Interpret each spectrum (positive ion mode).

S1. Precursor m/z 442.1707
big peaks, > 50 %: 154.0863 [C8H12NO2+] / 214.1073 [C10H16NO4+]. mid-size peaks, 15–50 %: 126.0913 [C7H12NO+] / 223.0600 [C11H11O5+] / 237.0758 [C12H13O5+] / 114.0550 [C5H8NO2+] / 242.1021 [C11H16NO5+] / 174.0761 [C7H12NO4+] / 410.1437 [C19H24NO9+ loss of CH4O]. small peaks, ≤ 15 %: 396.1304 [C18H22NO9+ loss of C2H6O] / 209.0445 [C10H9O5+] / 364.1041 [C17H18NO8+ loss of C3H10O2] / 163.0385 [C9H7O3+] / 215.1111.
Interpretation: Level 4: C20H28NO10+. Elutes at 148 s.

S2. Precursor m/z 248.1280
big peaks, > 50 %: 248.1280 [C14H18NO3+ precursor] / 216.1021 [C13H14NO2+ loss of CH4O]. mid-size peaks, 15–50 %: 188.0705 [C11H10NO2+ loss of C3H8O] / 234.1125 [C13H16NO3+ loss of CH2]. small peaks, ≤ 15 %: 217.1054 / 124.0869 / 220.0970 [C12H14NO3+ loss of C2H4] / 235.1161 / 189.0738 / 206.0814 [C11H12NO3+ loss of C3H6] / 193.1225.
Interpretation: Likely formula C14H17NO3 ([M+H]+, ion C14H18NO3+). Elutes at 248 s.

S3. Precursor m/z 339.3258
big peaks, > 50 %: 339.3252 [C22H43O2+ precursor]. mid-size peaks, 15–50 %: 95.0856 [C7H11+] / 69.0702 [C5H9+] / 109.1011 [C8H13+] / 83.0856 [C6H11+] / 97.1011 [C7H13+] / 81.0701 [C6H9+] / 184.8889 / 57.0703 [C4H9+] / 55.0547 [C4H7+] / 85.0648 [C5H9O+] / 298.3083. small peaks, ≤ 15 %: 67.0546 [C5H7+] / 71.0858 [C5H11+].
Interpretation: Likely formula C22H42O2 ([M+H]+, ion C22H43O2+). Elutes at 326 s.

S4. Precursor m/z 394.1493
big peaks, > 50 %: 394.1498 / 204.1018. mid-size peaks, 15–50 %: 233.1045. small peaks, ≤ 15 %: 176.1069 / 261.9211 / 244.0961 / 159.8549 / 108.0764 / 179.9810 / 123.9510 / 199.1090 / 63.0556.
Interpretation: Unknown. Elutes at 96 s.

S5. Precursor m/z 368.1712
big peaks, > 50 %: 159.0650 [C7H11O4+] / 350.1608 [C18H24NO6+ loss of H2O] / 164.1068 [C10H14NO+]. mid-size peaks, 15–50 %: 83.0492 [C5H7O+] / 304.1175 [C16H18NO5+ loss of C2H8O2] / 272.0913 [C15H14NO4+ loss of C3H12O3] / 207.1199. small peaks, ≤ 15 %: 318.1340 [C17H20NO5+ loss of CH6O2] / 368.1713 [C18H26NO7+ precursor] / 131.0338 [C5H7O4+] / 113.0234 [C5H5O3+] / 206.1174 [C12H16NO2+] / 145.0498 [C6H9O4+] / 59.0496 [C3H7O+].
Interpretation: Likely formula C18H25NO7 ([M+H]+, ion C18H26NO7+). Elutes at 103 s.

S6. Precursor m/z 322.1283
big peaks, > 50 %: 322.1282 [C16H20NO6+ precursor]. small peaks, ≤ 15 %: 262.1069 [C14H16NO4+ loss of C2H4O2] / 218.1183 [C13H16NO2+] / 276.1227 [C15H18NO4+ loss of CH2O2] / 163.0983 [C10H13NO+•] / 304.1171 [C16H18NO5+ loss of H2O] / 232.1332 [C14H18NO2+ loss of C2H2O4] / 234.1115 [C13H16NO3+ loss of C3H4O3] / 139.0017 / 99.0804 [C6H11O+] / 196.9551 / 58.9502.
Interpretation: Likely formula C16H19NO6 ([M+H]+, ion C16H20NO6+). Elutes at 25 s.

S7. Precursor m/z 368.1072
big peaks, > 50 %: 368.1098 [C16H19FN3O4S+ precursor]. mid-size peaks, 15–50 %: 83.0492 [C5H7O+] / 208.0981. small peaks, ≤ 15 %: 127.0754 [C7H11O2+] / 90.9767 / 59.0497 [C3H7O+] / 75.0367 / 139.9850.
Interpretation: C16H19FN3O4S+ fits the precursor and fragments; [M+H]+ of C16H18FN3O4S. Structure not assigned. Elutes at 141 s.

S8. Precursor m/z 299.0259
big peaks, > 50 %: 184.0062 [C7H6NO3S+]. mid-size peaks, 15–50 %: 299.0259 [C10H11N4O3S2+ precursor] / 148.0504 [C7H6N3O+] / 136.0393 [C7H6NO2+] / 116.0277 [C3H6N3S+] / 120.0444 [C7H6NO+]. small peaks, ≤ 15 %: 93.0334 [C6H5O+] / 65.0389 [C5H5+] / 185.0097 / 138.0551 [C7H8NO2+] / 108.0445 [C6H6NO+] / 149.0545.
Interpretation: Likely formula C10H10N4O3S2 ([M+H]+, ion C10H11N4O3S2+). Likely class: Benzene and substituted derivatives. Elutes at 119 s.
Candidates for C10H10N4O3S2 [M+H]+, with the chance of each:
  Cc1nnc(NS(=O)(=O)c2ccc(NC=O)cc2)s1 (in silico), p=0.22
  none of these, p=0.78

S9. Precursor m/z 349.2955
big peaks, > 50 %: 89.0598. mid-size peaks, 15–50 %: 133.0859 / 195.1232 [C8H19O5+] / 303.2299. small peaks, ≤ 15 %: 85.1013 [C6H13+] / 57.0704 [C4H9+] / 71.0858 [C5H11+] / 151.0973 [C6H15O4+] / 227.2014 / 107.0707 [C4H11O3+] / 304.2318 / 219.2165 / 82.9451.
Interpretation: Likely formula C19H40O5 ([M+H]+, ion C19H41O5+). Elutes at 264 s.
Candidates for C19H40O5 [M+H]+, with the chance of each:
  2-[2-[2-(2-undecoxyethoxy)ethoxy]ethoxy]ethanol, CCCCCCCCCCCOCCOCCOCCOCCO, p=0.30
  2-[2-[2-[2-(3-methyldecoxy)ethoxy]ethoxy]ethoxy]ethanol, CCCCCCCC(C)CCOCCOCCOCCOCCO, p=0.06
  2-[2-[2-[2-(2-methyldecoxy)ethoxy]ethoxy]ethoxy]ethanol, CCCCCCCCC(C)COCCOCCOCCOCCO, p=0.05
  2-[2-[2-[2-(9-methyldecoxy)ethoxy]ethoxy]ethoxy]ethanol, CC(C)CCCCCCCCOCCOCCOCCOCCO, p=0.04
  2-[2-[2-[2-(4-methyldecoxy)ethoxy]ethoxy]ethoxy]ethanol, CCCCCCC(C)CCCOCCOCCOCCOCCO, p=0.03
  none of these, p=0.52

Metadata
Sample origin: Homo sapiens
Instrument: Q Exactive
Method: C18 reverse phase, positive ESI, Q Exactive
Extract: ethanol-water (9:1)
Run type: standard
